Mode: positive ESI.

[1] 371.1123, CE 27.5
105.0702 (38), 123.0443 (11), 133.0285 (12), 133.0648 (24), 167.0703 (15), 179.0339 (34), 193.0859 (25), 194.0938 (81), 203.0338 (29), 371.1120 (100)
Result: C20H19O7+; most likely C20H18O7 as [M+H]+. No structure assigned. Likely class: Coumarinolignans. (p = 0.97).

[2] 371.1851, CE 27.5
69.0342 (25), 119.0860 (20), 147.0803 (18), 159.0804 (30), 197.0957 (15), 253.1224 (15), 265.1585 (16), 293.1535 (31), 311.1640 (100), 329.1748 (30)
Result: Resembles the [M+H-H2O]+ spectrum of Cortisone acetate (CC(=O)OCC(=O)C1(O)CCC2C3CCC4=CC(=O)CCC4(C)C3C(=O)CC21C, m/z 385.2010); the precursor differs by -CH2. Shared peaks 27, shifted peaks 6. That gives C22H27O5+. Treat the relationship as a lead only.

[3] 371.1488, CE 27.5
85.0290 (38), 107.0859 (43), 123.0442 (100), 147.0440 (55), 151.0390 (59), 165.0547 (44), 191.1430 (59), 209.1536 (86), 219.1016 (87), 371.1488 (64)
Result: Level 4: C21H23O6+.

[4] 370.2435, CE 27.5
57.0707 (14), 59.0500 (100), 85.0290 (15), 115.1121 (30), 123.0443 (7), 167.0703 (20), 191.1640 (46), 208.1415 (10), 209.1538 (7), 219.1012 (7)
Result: C16H36NO8+; most likely C16H32O8 as [M+NH4]+. No structure assigned. (p = 0.97).

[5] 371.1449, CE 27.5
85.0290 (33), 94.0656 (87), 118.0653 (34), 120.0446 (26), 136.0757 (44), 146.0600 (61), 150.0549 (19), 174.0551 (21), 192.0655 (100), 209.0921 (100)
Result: C16H23N2O8+; most likely C16H22N2O8 as [M+H]+. No structure assigned. Likely class: Organooxygen compounds. (p = 0.99).
Possible structures for C16H22N2O8 [M+H]+ (probability): NC(CC(=O)c1ccccc1NC1OC(CO)C(O)C(O)C1O)C(=O)O, p=0.45 | something else, p=0.55

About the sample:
Organism listed for the study: Vernicia fordii
MS platform: Q Exactive
Project: Reference metabolome of Vernicia fordii, several tissues, redundant spectra removed
